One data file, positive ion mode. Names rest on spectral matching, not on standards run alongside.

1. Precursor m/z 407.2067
strong (>30%): 227.1070 [C15H15O2+ (loss of C7H16O5)] 347.1857 [C20H27O5+ (loss of C2H4O2)] 407.2071 [precursor]
medium (5-30%): 241.1228 [C16H17O2+ (loss of C6H14O5)] 255.1020 255.1384 [C17H19O2+ (loss of C5H12O5)] 269.1183 269.1509 287.1282 [C17H19O4+ (loss of C5H12O3)] 297.1119 297.1485 [C19H21O3+ (loss of C3H10O4)] 315.1233 315.1593 [C19H23O4+ (loss of C3H8O3)] 329.1384 [C19H21O5+ (loss of C3H10O2)] 343.1538 347.1483 375.1403 375.1848
Which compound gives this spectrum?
The ion is C22H31O7+. (p = 0.98). Retention time: 8.4 min.

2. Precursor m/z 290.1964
strong (>30%): 111.0445 [C6H7O2+ (loss of C8H21NO3)] 125.0600 [C7H9O2+ (loss of C7H19NO3)] 163.1119 [C11H15O+ (loss of C3H13NO4)] 195.1382 [C12H19O2+ (loss of C2H9NO3)] 209.1174 [C12H17O3+ (loss of C2H11NO2)] 241.1435 [C13H21O4+ (loss of CH7NO)]
medium (5-30%): 67.0549 [C5H7+] 81.0706 [C6H9+] 85.0653 [C5H9O+] 121.1014 [C9H13+ (loss of C5H15NO5)] 135.1170 [C10H15+ (loss of C4H13NO5)] 143.0703 [C7H11O3+ (loss of C7H17NO2)] 145.1013 [C11H13+ (loss of C3H15NO5)] 191.1068 [C12H15O2+ (loss of C2H13NO3)] 223.1343 [C13H19O3+ (loss of CH9NO2)] 230.1206 258.1147 272.1724
Identity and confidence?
The ion is C14H28NO5+. (p = 1.00). Retention time: 8.3 min.

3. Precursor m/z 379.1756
strong (>30%): 241.1221 [C16H17O2+ (loss of C4H10O5)] 259.1324 287.1281 [C17H19O4+ (loss of C3H8O3)] 301.1436 [C18H21O4+ (loss of C2H6O3)] 319.1547 [C18H23O5+ (loss of C2H4O2)] 347.1488 379.1719 [precursor]
medium (5-30%): 109.0652 [C7H9O+] 199.1119 [C14H15O+ (loss of C6H12O6)] 213.1277 [C15H17O+ (loss of C5H10O6)] 227.1063 231.1012 231.1379 [C15H19O2+ (loss of C5H8O5)] 245.1171 [C15H17O3+ (loss of C5H10O4)] 269.1175 [C17H17O3+ (loss of C3H10O4)] 273.1490 [C17H21O3+ (loss of C3H6O4)] 287.1638 329.1384 [C19H21O5+ (loss of CH6O2)]
Which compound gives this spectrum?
Ion C20H27O7+, likely [M+H]+ of C20H26O7; structure open. (p = 0.94). Retention time: 8.3 min.

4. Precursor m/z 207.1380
strong (>30%): 119.0858 [C9H11+ (loss of C4H8O2)] 133.1013 [C10H13+ (loss of C3H6O2)] 147.1169 [C11H15+ (loss of C2H4O2)] 151.0755 [C9H11O2+ (loss of C4H8)] 189.1276 [C13H17O+ (loss of H2O)] 207.1379 [precursor]
medium (5-30%): 91.0546 [C7H7+ (loss of C6H12O2)] 105.0703 [C8H9+ (loss of C5H10O2)] 107.0859 [C8H11+ (loss of C5H8O2)] 109.0652 [C7H9O+ (loss of C6H10O)] 121.1014 [C9H13+ (loss of C4H6O2)] 123.0808 [C8H11O+ (loss of C5H8O)] 147.0806 [C10H11O+ (loss of C3H8O)] 149.0962 [C10H13O+ (loss of C3H6O)] 161.0963 [C11H13O+ (loss of C2H6O)] 161.1326 [C12H17+ (loss of CH2O2)] 165.1276 [C11H17O+ (loss of C2H2O)] 171.1169 [C13H15+ (loss of 2 H2O)]
Which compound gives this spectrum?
The ion is C13H19O2+. (p = 1.00). Retention time: 8.3 min.

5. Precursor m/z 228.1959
strong (>30%): 81.0704 [C6H9+ (loss of C7H17NO2)] 83.0861 [C6H11+ (loss of C7H15NO2)] 95.0860 [C7H11+ (loss of C6H15NO2)] 97.1016 [C7H13+ (loss of C6H13NO2)] 109.1015 [C8H13+ (loss of C5H13NO2)] 175.1482 [C13H19+ (loss of 2 H2O + NH3)]
medium (5-30%): 55.0550 [C4H7+ (loss of C9H19NO2)] 67.0549 [C5H7+ (loss of C8H19NO2)] 69.0705 [C5H9+ (loss of C8H17NO2)] 93.0704 [C7H9+ (loss of C6H17NO2)] 111.0808 [C7H11O+ (loss of C6H15NO)] 119.0859 [C9H11+ (loss of C4H15NO2)] 123.1173 [C9H15+ (loss of C4H11NO2)] 133.1013 [C10H13+ (loss of C3H13NO2)] 147.1171 [C11H15+ (loss of C2H11NO2)] 151.1485 [C11H19+ (loss of C2H7NO2)] 193.1589 [C13H21O+ (loss of H2O + NH3)] 228.1955 [precursor]
Annotation?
The ion is C13H26NO2+. Class: Fatty Acyls. (p = 1.00). Retention time: 8.2 min.

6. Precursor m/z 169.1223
strong (>30%): 81.0704 [C6H9+ (loss of C4H8O2)] 83.0860 [C6H11+ (loss of C4H6O2)] 123.1170 [C9H15+ (loss of CH2O2)]
medium (5-30%): 55.0550 [C4H7+ (loss of C6H10O2)] 59.0499 [C3H7O+ (loss of C7H10O)] 67.0549 [C5H7+ (loss of C5H10O2)] 71.0498 [C4H7O+ (loss of C6H10O)] 85.0652 [C5H9O+ (loss of C5H8O)] 91.0547 [C7H7+ (loss of C3H10O2)] 93.0703 [C7H9+ (loss of C3H8O2)] 95.0859 [C7H11+ (loss of C3H6O2)] 105.0702 [C8H9+ (loss of C2H8O2)] 107.0859 [C8H11+ (loss of C2H6O2)] 109.0651 [C7H9O+ (loss of C3H8O)] 109.1015 [C8H13+ (loss of C2H4O2)] 111.0807 [C7H11O+ (loss of C3H6O)] 133.1013 [C10H13+ (loss of 2 H2O)] 169.1223 [precursor]
Best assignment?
The ion is C10H17O2+. (p = 1.00). Retention time: 8.3 min.

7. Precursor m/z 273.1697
strong (>30%): 111.0444 [C6H7O2+ (loss of C8H18O3)] 125.0599 [C7H9O2+ (loss of C7H16O3)] 163.1118 [C11H15O+ (loss of C3H10O4)] 195.1380 [C12H19O2+ (loss of C2H6O3)]
medium (5-30%): 67.0549 [C5H7+] 79.0547 [C6H7+ (loss of C8H18O5)] 81.0704 [C6H9+ (loss of C8H16O5)] 85.0653 [C5H9O+ (loss of C9H16O4)] 119.0858 [C9H11+ (loss of C5H14O5)] 121.1014 [C9H13+ (loss of C5H12O5)] 135.1169 [C10H15+ (loss of C4H10O5)] 145.1013 [C11H13+ (loss of C3H12O5)] 191.1067 [C12H15O2+ (loss of C2H10O3)] 209.1173 [C12H17O3+ (loss of C2H8O2)] 213.1274 241.1432
weak (<5%): 143.0704 [C7H11O3+ (loss of C7H14O2)] 213.0913
Which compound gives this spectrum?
Ion C14H25O5+, likely [M+H]+ of C14H24O5; structure open. (p = 0.97). Retention time: 8.3 min.

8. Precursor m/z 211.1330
strong (>30%): 147.1169 [C11H15+ (loss of CH2O2 + H2O)] 165.1275 [C11H17O+ (loss of CH2O2)] 169.1224 [C10H17O2+ (loss of C2H2O)] 193.1225 [C12H17O2+ (loss of H2O)] 211.1328 [precursor]
medium (5-30%): 81.0705 [C6H9+ (loss of C6H10O3)] 91.0547 [C7H7+ (loss of C5H12O3)] 95.0860 [C7H11+ (loss of C5H8O3)] 97.0652 [C6H9O+ (loss of C6H10O2)] 105.0703 [C8H9+ (loss of C4H10O3)] 109.0652 [C7H9O+ (loss of C5H10O2)] 109.1016 [C8H13+ (loss of C4H6O3)] 119.0858 [C9H11+ (loss of C3H8O3)] 123.1171 [C9H15+ (loss of C3H4O3)] 133.1013 [C10H13+ (loss of C2H6O3)] 149.0962 [C10H13O+ (loss of C2H6O2)] 151.1118 [C10H15O+ (loss of C2H4O2)] 175.1118 [C12H15O+ (loss of 2 H2O)]
Best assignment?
The ion is C12H19O3+. (p = 1.00). Retention time: 8.2 min.

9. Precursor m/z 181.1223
strong (>30%): 181.1223 [precursor]
medium (5-30%): 93.0704 [C7H9+ (loss of C4H8O2)] 95.0860 [C7H11+ (loss of C4H6O2)] 107.0859 [C8H11+ (loss of C3H6O2)] 121.0651 [C8H9O+ (loss of C3H8O)] 121.1014 [C9H13+ (loss of C2H4O2)] 135.1170 [C10H15+ (loss of CH2O2)] 139.0755 [C8H11O2+ (loss of C3H6)] 145.1013 [C11H13+ (loss of 2 H2O)] 163.1119 [C11H15O+ (loss of H2O)]
weak (<5%): 79.0548 [C6H7+ (loss of C5H10O2)] 81.0705 [C6H9+ (loss of C5H8O2)] 123.0808 [C8H11O+ (loss of C3H6O)] 123.1171 125.0600 [C7H9O2+ (loss of C4H8)] 135.0808 138.0620 147.0673
Identity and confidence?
[M+H]+, C11H16O2, CC1(C)CCCC2(C)OC(=O)C=C12, Dihydroactinidiolide [level 2]. Compound class: Organoheterocyclic compounds / Benzofurans. Retention time: 8.3 min.

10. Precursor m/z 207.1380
strong (>30%): 95.0496 [C6H7O+ (loss of C7H12O)] 119.0858 [C9H11+ (loss of C4H8O2)] 147.0806 [C10H11O+ (loss of C3H8O)] 147.1170 [C11H15+ (loss of C2H4O2)] 183.1018 207.1380 [precursor]
medium (5-30%): 105.0703 [C8H9+ (loss of C5H10O2)] 107.0859 [C8H11+ (loss of C5H8O2)] 109.0651 [C7H9O+ (loss of C6H10O)] 123.0807 [C8H11O+ (loss of C5H8O)] 133.1013 [C10H13+ (loss of C3H6O2)] 149.0962 [C10H13O+ (loss of C3H6O)] 151.0755 [C9H11O2+ (loss of C4H8)] 161.0964 [C11H13O+ (loss of C2H6O)] 161.1326 [C12H17+ (loss of CH2O2)] 165.1276 [C11H17O+ (loss of C2H2O)] 171.1171 [C13H15+ (loss of 2 H2O)] 189.1275 [C13H17O+ (loss of H2O)]
What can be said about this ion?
The ion is C13H19O2+. (p = 1.00). Retention time: 8.4 min.

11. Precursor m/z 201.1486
strong (>30%): 81.0704 [C6H9+ (loss of C5H12O3)] 123.1170 [C9H15+ (loss of C2H6O3)] 133.1013 [C10H13+ (loss of CH8O3)] 187.1330 [C10H19O3+ (loss of CH2)]
medium (5-30%): 59.0499 [C3H7O+ (loss of C8H14O2)] 67.0549 [C5H7+ (loss of C6H14O3)] 71.0498 [C4H7O+ (loss of C7H14O2)] 83.0861 [C6H11+ (loss of C5H10O3)] 93.0703 [C7H9+ (loss of C4H12O3)] 105.0702 [C8H9+ (loss of C3H12O3)] 109.1016 [C8H13+ (loss of C3H8O3)] 111.0807 [C7H11O+ (loss of C4H10O2)] 141.1274 [C9H17O+ (loss of C2H4O2)] 145.1010 151.1117 [C10H15O+ (loss of CH6O2)] 155.0854 173.0961 173.1326
Annotation?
Ion C11H21O3+, likely [M+H]+ of C11H20O3; structure open. Class: Fatty Acyls. (p = 0.96). Retention time: 8.3 min.
Ranked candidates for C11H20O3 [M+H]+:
  Methyl 9-oxodecanoate, COC(=O)CCCCCCCC(C)=O: 0.43
  methyl (2S,4S,6R)-2,4,6-trimethyl-7-oxoheptanoate, COC(=O)C(C)CC(C)CC(C)C=O: 0.05
  none of these: 0.52

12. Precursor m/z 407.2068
strong (>30%): 227.1070 [C15H15O2+ (loss of C7H16O5)] 241.1225 [C16H17O2+ (loss of C6H14O5)] 255.1373 269.1191 269.1504 283.1326 287.1278 [C17H19O4+ (loss of C5H12O3)] 297.1119 297.1482 301.1431 315.1229 315.1588 329.1401 [C19H21O5+ (loss of C3H10O2)] 329.1751 [C20H25O4+ (loss of C2H6O3)] 357.1728 375.1381 375.1852 407.2057 [precursor]
Identity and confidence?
Ion C22H31O7+, likely [M+H]+ of C22H30O7; structure open. (p = 0.90). Retention time: 8.3 min.

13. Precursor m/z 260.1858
strong (>30%): 147.1171 [C11H15+ (loss of C2H11NO4)] 165.1277 [C11H17O+ (loss of C2H9NO3)] 193.1226 [C12H17O2+ (loss of CH9NO2)] 229.1434 [C12H21O4+ (loss of CH5N)]
medium (5-30%): 56.9656 81.0705 [C6H9+ (loss of C7H17NO4)] 83.0497 [C5H7O+ (loss of C8H19NO3)] 158.1057 169.0864 172.1206 200.1132 211.0973 211.1321 225.1486 [C13H21O3+ (loss of H2O + NH3)] 232.1418 242.1240 243.1222 243.1592 [C13H23O4+ (loss of NH3)]
Annotation?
Ion C13H26NO4+, likely [M+NH4]+ of C13H22O4; structure open. (p = 0.98). Retention time: 8.2 min.

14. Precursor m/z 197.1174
strong (>30%): 57.0343 [C3H5O+ (loss of C8H12O2)] 67.0549 [C5H7+ (loss of C6H10O3)] 81.0704 [C6H9+ (loss of C5H8O3)] 95.0860 [C7H11+ (loss of C4H6O3)] 105.0703 [C8H9+ (loss of C3H8O3)] 107.0859 [C8H11+ (loss of C3H6O3)] 109.1015 [C8H13+ (loss of C3H4O3)] 119.0858 [C9H11+ (loss of C2H6O3)] 123.0807 [C8H11O+ (loss of C3H6O2)] 125.0963 [C8H13O+ (loss of C3H4O2)] 133.1013 [C10H13+ (loss of CH2O2 + H2O)] 135.1169 [C10H15+ (loss of CH2O3)] 137.0962 [C9H13O+ (loss of C2H4O2)] 158.0595 165.0909 [C10H13O2+ (loss of CH4O)] 174.0727 179.1067 [C11H15O2+ (loss of H2O)] 197.1170 [precursor]
Best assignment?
The ion is C11H17O3+. (p = 1.00). Retention time: 8.4 min.

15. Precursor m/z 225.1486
strong (>30%): 109.1015 [C8H13+ (loss of C5H8O3)] 147.1170 [C11H15+ (loss of C2H6O3)] 165.0912 [C10H13O2+ (loss of C3H8O)] 165.1276 [C11H17O+ (loss of C2H4O2)] 175.1119 [C12H15O+ (loss of CH6O2)] 193.1225 [C12H17O2+ (loss of CH4O)] 225.1488 [precursor]
medium (5-30%): 81.0704 [C6H9+ (loss of C7H12O3)] 93.0703 [C7H9+ (loss of C6H12O3)] 105.0703 [C8H9+ (loss of C5H12O3)] 107.0858 [C8H11+ (loss of C5H10O3)] 109.0652 [C7H9O+ (loss of C6H12O2)] 119.0858 [C9H11+ (loss of C4H10O3)] 121.1014 [C9H13+ (loss of C4H8O3)] 133.1014 [C10H13+ (loss of C3H8O3)] 137.0963 [C9H13O+ (loss of C4H8O2)] 151.1118 [C10H15O+ (loss of C3H6O2)] 193.0863
Best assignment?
The ion is C13H21O3+. (p = 1.00). Retention time: 8.3 min.

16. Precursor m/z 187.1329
strong (>30%): 81.0705 [C6H9+ (loss of C4H10O3)] 83.0861 [C6H11+ (loss of C4H8O3)] 123.1171 [C9H15+ (loss of CH2O2 + H2O)] 133.1014 [C10H13+ (loss of 3 H2O)]
medium (5-30%): 55.0550 [C4H7+ (loss of C6H12O3)] 59.0499 [C3H7O+ (loss of C7H12O2)] 67.0550 [C5H7+ (loss of C5H12O3)] 71.0498 [C4H7O+ (loss of C6H12O2)] 93.0703 [C7H9+ (loss of C3H10O3)] 105.0703 [C8H9+ (loss of C2H10O3)] 109.1016 [C8H13+ (loss of C2H6O3)] 111.0809 [C7H11O+ (loss of C3H8O2)] 131.0858 145.1013 151.1120 [C10H15O+ (loss of 2 H2O)] 159.0805 159.1170 187.1326 [precursor]
What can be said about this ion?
The ion is C10H19O3+. May be an in-source fragment. (p = 1.00). Retention time: 8.3 min.

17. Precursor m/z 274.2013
strong (>30%): 197.1538 [C12H21O2+ (loss of C2H7NO2)] 225.1486 [C13H21O3+ (loss of CH7NO)]
medium (5-30%): 57.0343 [C3H5O+] 125.0963 [C8H13O+ (loss of C6H15NO3)] 161.1327 [C12H17+ (loss of C2H11NO4)]
weak (<5%): 81.0704 [C6H9+ (loss of C8H19NO4)] 85.0652 95.0860 [C7H11+ (loss of C7H17NO4)] 105.0701 107.0859 [C8H11+ (loss of C6H17NO4)] 115.0758 [C6H11O2+ (loss of C8H17NO2)] 121.1016 [C9H13+ (loss of C5H15NO4)] 165.0912 179.1440 [C12H19O+ (loss of C2H9NO3)] 211.0964 214.0927 214.1234 242.0836
What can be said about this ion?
Ion C14H28NO4+, likely [M+NH4]+ of C14H24O4; structure open. (p = 0.97). Retention time: 8.2 min.

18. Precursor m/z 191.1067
strong (>30%): 107.0495 [C7H7O+ (loss of C5H8O)] 173.0963 [C12H13O+ (loss of H2O)] 191.1067 [precursor]
medium (5-30%): 91.0547 [C7H7+ (loss of C5H8O2)] 95.0496 [C6H7O+ (loss of C6H8O)] 97.0652 [C6H9O+ (loss of C6H6O)] 117.0702 [C9H9+ (loss of C3H6O2)] 121.1014 [C9H13+ (loss of C3H2O2)] 131.0857 [C10H11+ (loss of C2H4O2)] 145.0650 [C10H9O+ (loss of C2H6O)] 145.1013 [C11H13+ (loss of CH2O2)] 149.0962 [C10H13O+ (loss of C2H2O)] 155.0856 [C12H11+ (loss of 2 H2O)] 163.1118 [C11H15O+ (loss of CO)]
weak (<5%): 67.0549 [C5H7+ (loss of C7H8O2)] 79.0548 [C6H7+ (loss of C6H8O2)] 131.0493 [C9H7O+ (loss of C3H8O)] 135.0806 [C9H11O+ (loss of C3H4O)]
What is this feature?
The ion is C12H15O2+. (p = 1.00). Retention time: 8.4 min.

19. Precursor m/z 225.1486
strong (>30%): 147.1169 [C11H15+ (loss of C2H6O3)] 165.1275 [C11H17O+ (loss of C2H4O2)] 193.1225 [C12H17O2+ (loss of CH4O)] 197.1537 [C12H21O2+ (loss of CO)] 225.1483 [precursor]
medium (5-30%): 57.0343 [C3H5O+ (loss of C10H16O2)] 81.0705 [C6H9+ (loss of C7H12O3)] 95.0860 [C7H11+ (loss of C6H10O3)] 97.0652 [C6H9O+ (loss of C7H12O2)] 105.0703 [C8H9+ (loss of C5H12O3)] 107.0859 [C8H11+ (loss of C5H10O3)] 119.0858 [C9H11+ (loss of C4H10O3)] 121.1015 [C9H13+ (loss of C4H8O3)] 125.0963 [C8H13O+ (loss of C5H8O2)] 133.1013 [C10H13+ (loss of C3H8O3)] 149.0963 [C10H13O+ (loss of C3H8O2)] 161.1326 [C12H17+ (loss of CH2O2 + H2O)] 175.1118 [C12H15O+ (loss of CH6O2)]
Best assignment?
The ion is C13H21O3+. (p = 1.00). Retention time: 8.2 min.

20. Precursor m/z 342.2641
strong (>30%): 99.0809 [C6H11O+] 142.1229 [C8H16NO+] 196.1335 [C11H18NO2+ (loss of C8H18O2)] 228.1595 [C12H22NO3+ (loss of C7H14O)]
medium (5-30%): 71.0862 [C5H11+] 81.0706 [C6H9+] 97.1016 [C7H13+] 107.0859 [C8H11+] 125.0964 [C8H13O+] 135.0808 [C9H11O+] 140.1436 [C9H18N+] 173.1177 [C9H17O3+ (loss of C10H19NO)] 187.1333 [C10H19O3+ (loss of C9H17NO)] 203.1278 [C10H19O4+ (loss of C9H17N)] 293.2111 [C18H29O3+ (loss of CH7NO)] 307.2267 324.2527 342.2656 [precursor]
What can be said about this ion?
Ion formula probably C19H36NO4+. (p = 0.89). Retention time: 8.2 min.

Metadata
Source given for the study: dissolved organic matter
Acquired on: Q Exactive Plus
Preparation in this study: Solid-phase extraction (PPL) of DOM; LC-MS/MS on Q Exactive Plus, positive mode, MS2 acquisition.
Material: dissolved organic matter, PPL extract
Title: NIOZ data for DOM interlaboratory study
MassIVE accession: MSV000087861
